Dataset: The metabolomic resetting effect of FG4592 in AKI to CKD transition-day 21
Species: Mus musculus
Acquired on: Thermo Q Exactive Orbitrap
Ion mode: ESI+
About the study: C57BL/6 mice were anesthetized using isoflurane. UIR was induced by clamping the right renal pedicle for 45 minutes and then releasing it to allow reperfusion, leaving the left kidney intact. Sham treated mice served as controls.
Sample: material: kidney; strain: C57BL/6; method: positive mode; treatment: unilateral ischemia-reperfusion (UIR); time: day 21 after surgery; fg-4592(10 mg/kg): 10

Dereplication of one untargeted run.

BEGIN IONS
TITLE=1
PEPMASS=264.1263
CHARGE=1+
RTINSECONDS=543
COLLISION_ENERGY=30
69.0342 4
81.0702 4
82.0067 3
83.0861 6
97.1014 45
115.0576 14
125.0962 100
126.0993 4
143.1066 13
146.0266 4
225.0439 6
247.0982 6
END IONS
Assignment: The ion is C11H22NO4S+. Likely class: Carboxylic acids and derivatives. Estimated probability 1.00.
Peak formulas, by exact mass: m/z 146.0266 C5H8NO2S+; m/z 143.1066 C8H15O2+; m/z 125.0962 C8H13O+; m/z 115.0576 C6H11S+; m/z 97.1014 C7H13+; m/z 83.0861 C6H11+

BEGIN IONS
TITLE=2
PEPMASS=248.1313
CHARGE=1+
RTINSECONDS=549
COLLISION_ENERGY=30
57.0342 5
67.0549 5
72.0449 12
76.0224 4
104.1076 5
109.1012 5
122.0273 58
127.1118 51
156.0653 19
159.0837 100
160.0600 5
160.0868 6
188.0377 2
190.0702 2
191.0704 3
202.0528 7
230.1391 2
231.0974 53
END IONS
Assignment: C11H22NO3S+; most likely C11H21NO3S as [M+H]+. No structure assigned. Likely class: Carboxylic acids and derivatives. Estimated probability 0.94.
Candidates for C11H21NO3S [M+H]+, with the chance of each: CCCCCC(=O)CCSCC(N)C(=O)O (in silico) (10%); none of these (90%)
Peak formulas, by exact mass: m/z 159.0837 C8H15OS+; m/z 156.0653 C7H10NO3+; m/z 127.1118 C8H15O+; m/z 122.0273 C3H8NO2S+; m/z 109.1012 C8H13+; m/z 104.1076 C5H14NO+; m/z 76.0224 C2H6NS+; m/z 72.0449 C3H6NO+; m/z 67.0549 C5H7+; m/z 57.0342 C3H5O+

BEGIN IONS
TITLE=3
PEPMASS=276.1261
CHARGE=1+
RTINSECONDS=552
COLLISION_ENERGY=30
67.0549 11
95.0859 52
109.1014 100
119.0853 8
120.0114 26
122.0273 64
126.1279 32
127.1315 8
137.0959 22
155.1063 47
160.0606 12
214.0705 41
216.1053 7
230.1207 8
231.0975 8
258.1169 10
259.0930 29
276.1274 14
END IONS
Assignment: C12H22NO4S+; most likely C12H21NO4S as [M+H]+. No structure assigned. Likely class: Carboxylic acids and derivatives. Estimated probability 0.74.
Peak formulas, by exact mass: m/z 276.1274 precursor; m/z 258.1169 C12H20NO3S+; m/z 230.1207 C11H20NO2S+; m/z 216.1053 C10H18NO2S+; m/z 160.0606 C6H10NO4+; m/z 155.1063 C9H15O2+; m/z 137.0959 C9H13O+; m/z 126.1279 C8H16N+; m/z 122.0273 C3H8NO2S+; m/z 120.0114 C3H6NO2S+; m/z 119.0853 C9H11+; m/z 109.1014 C8H13+; m/z 95.0859 C7H11+; m/z 67.0549 C5H7+

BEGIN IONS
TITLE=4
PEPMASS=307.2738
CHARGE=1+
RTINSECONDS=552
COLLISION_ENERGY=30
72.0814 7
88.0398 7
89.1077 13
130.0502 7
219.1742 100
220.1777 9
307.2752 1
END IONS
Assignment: C19H35N2O+; most likely C19H34N2O as [M+H]+. No structure assigned. Likely class: Benzene and substituted derivatives. Estimated probability 0.99.
Candidates for C19H34N2O [M+H]+, with the chance of each: CN(C)CCNCc1cc(C(C)(C)C)c(O)c(C(C)(C)C)c1 (22%); CC(C)(C)c1cc(CNCCCCN)cc(C(C)(C)C)c1O (in silico) (10%); none of these (68%)
Peak formulas, by exact mass: m/z 307.2752 precursor; m/z 219.1742 C15H23O+; m/z 89.1077 C4H13N2+; m/z 72.0814 C4H10N+

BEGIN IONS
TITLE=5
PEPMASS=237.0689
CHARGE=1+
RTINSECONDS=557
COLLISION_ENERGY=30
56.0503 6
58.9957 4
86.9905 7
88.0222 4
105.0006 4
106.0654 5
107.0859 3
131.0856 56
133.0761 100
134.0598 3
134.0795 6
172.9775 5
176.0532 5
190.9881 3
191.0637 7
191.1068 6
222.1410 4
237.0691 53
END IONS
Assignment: C11H13N2O2S+; most likely C11H12N2O2S as [M+H]+. No structure assigned. Likely class: Carboxylic acids and derivatives. Estimated probability 0.94.
Peak formulas, by exact mass: m/z 237.0691 precursor; m/z 191.0637 C10H11N2S+; m/z 176.0532 C10H10NS+; m/z 133.0761 C8H9N2+; m/z 131.0856 C10H11+; m/z 106.0654 C7H8N+; m/z 105.0006 C3H5O2S+; m/z 86.9905 C3H3OS+; m/z 56.0503 C3H6N+

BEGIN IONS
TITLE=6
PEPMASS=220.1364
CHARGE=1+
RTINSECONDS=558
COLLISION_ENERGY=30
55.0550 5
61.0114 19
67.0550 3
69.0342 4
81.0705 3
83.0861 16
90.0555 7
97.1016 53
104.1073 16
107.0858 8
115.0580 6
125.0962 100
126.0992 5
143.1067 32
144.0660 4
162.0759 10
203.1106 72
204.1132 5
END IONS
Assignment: The ion is C10H22NO2S+. This ion alone may not settle the call. Estimated probability 0.96.
Peak formulas, by exact mass: m/z 203.1106 C10H19O2S+; m/z 143.1067 C8H15O2+; m/z 125.0962 C8H13O+; m/z 115.0580 C6H11S+; m/z 107.0858 C8H11+; m/z 97.1016 C7H13+; m/z 83.0861 C6H11+; m/z 69.0342 C4H5O+; m/z 61.0114 C2H5S+; m/z 55.0550 C4H7+

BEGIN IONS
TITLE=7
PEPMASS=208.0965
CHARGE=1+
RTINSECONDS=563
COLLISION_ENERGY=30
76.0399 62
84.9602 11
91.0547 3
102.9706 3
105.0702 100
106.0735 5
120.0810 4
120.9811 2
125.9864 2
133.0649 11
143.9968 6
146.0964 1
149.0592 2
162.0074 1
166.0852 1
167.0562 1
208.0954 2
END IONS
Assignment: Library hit: Phenylpropionylglycine; C11H13NO3; [M+H]+; O=C(O)CNC(=O)CCc1ccccc1. (Organic acids and derivatives > Carboxylic acids and derivatives).
Peak formulas, by exact mass: m/z 208.0954 precursor; m/z 149.0592 C9H9O2+; m/z 133.0649 C9H9O+ (piece *C(=O)CCc1ccccc1); m/z 105.0702 C8H9+ (piece *CCc1ccccc1); m/z 91.0547 C7H7+ benzyl/tropylium; m/z 76.0399 C2H6NO2+

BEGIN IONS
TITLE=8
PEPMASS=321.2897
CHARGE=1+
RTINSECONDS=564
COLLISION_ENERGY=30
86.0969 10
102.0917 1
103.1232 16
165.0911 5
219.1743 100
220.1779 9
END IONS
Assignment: C20H37N2O+; most likely C20H36N2O as [M+H]+. No structure assigned. Likely class: Benzene and substituted derivatives. Estimated probability 0.90.
Candidates for C20H36N2O [M+H]+, with the chance of each: CC(C)(C)c1cc(CNCCCCCN)cc(C(C)(C)C)c1O (in silico) (9%); CN(C)CCCNCc1cc(C(C)(C)C)c(O)c(C(C)(C)C)c1 (in silico) (6%); none of these (85%)
Peak formulas, by exact mass: m/z 219.1743 C15H23O+; m/z 103.1232 C5H15N2+; m/z 86.0969 C5H12N+

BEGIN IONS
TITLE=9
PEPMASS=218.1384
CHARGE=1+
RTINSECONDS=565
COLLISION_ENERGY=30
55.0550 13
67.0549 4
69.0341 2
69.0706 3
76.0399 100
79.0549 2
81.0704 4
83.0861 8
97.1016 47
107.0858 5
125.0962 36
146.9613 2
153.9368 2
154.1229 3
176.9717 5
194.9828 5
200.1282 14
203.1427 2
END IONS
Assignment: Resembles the [M+H]+ spectrum of 3-hydroxynonanoyl glycine (CCCCCCC(O)CC(=O)NCC(=O)O, m/z 232.1543); the precursor differs by -CH2. 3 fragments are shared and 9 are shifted. Ion C10H20NO4+, neutral C10H19NO4. Suggests one CH2 fewer (demethylated form or lower homolog). Treat the relationship as a lead only.
Peak formulas, by exact mass: m/z 200.1282 C10H18NO3+; m/z 154.1229 C9H16NO+; m/z 125.0962 C8H13O+; m/z 107.0858 C8H11+; m/z 97.1016 C7H13+; m/z 83.0861 C6H11+; m/z 81.0704 C6H9+; m/z 79.0549 C6H7+; m/z 76.0399 C2H6NO2+; m/z 69.0706 C5H9+; m/z 69.0341 C4H5O+; m/z 67.0549 C5H7+; m/z 55.0550 C4H7+

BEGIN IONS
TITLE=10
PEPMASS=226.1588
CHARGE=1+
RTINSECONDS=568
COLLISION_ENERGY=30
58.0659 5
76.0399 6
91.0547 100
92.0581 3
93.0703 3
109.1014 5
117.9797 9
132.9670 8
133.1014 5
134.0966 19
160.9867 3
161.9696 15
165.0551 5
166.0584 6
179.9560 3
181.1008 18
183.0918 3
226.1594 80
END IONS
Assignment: The ion is C16H20N+. Estimated probability 1.00.
Peak formulas, by exact mass: m/z 226.1594 precursor; m/z 181.1008 C14H13+; m/z 134.0966 C9H12N+; m/z 133.1014 C10H13+; m/z 109.1014 C8H13+; m/z 91.0547 C7H7+; m/z 58.0659 C3H8N+

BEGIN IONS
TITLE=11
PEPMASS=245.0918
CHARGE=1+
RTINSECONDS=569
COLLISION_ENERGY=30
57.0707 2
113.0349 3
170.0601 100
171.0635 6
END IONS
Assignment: C13H13N2O3+; most likely C13H12N2O3 as [M+H]+. No structure assigned. Likely class: Carboxylic acids and derivatives. Estimated probability 0.95.
Candidates for C13H12N2O3 [M+H]+, with the chance of each: 2-[3-(1H-indol-2-yl)prop-2-enoylamino]acetic acid, O=C(O)CNC(=O)C=Cc1cc2ccccc2[nH]1 (29%); Indolyl-3-acryloylglycine, O=C(O)CNC(=O)C=Cc1c[nH]c2ccccc12 (22%); none of these (49%)
Peak formulas, by exact mass: m/z 170.0601 C11H8NO+

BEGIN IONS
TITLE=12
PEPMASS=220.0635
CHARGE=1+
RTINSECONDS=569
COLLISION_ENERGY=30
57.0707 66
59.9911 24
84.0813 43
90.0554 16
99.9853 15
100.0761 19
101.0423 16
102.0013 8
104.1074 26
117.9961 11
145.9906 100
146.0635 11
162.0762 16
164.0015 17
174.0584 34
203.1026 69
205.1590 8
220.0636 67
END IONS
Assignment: C8H14NO4S+; most likely C8H13NO4S as [M+H]+. No structure assigned. Estimated probability 0.94.
Peak formulas, by exact mass: m/z 220.0636 precursor; m/z 174.0584 C7H12NO2S+; m/z 164.0015 C4H6NO4S+; m/z 162.0762 C6H12NO4+; m/z 146.0635 C6H12NOS+; m/z 145.9906 C4H4NO3S+; m/z 117.9961 C3H4NO2S+; m/z 104.1074 C5H14NO+; m/z 102.0013 C3H4NOS+; m/z 101.0423 C5H9S+; m/z 100.0761 C5H10NO+; m/z 99.9853 C3H2NOS+; m/z 90.0554 C3H8NO2+; m/z 84.0813 C5H10N+; m/z 59.9911 CH2NS+; m/z 57.0707 C4H9+
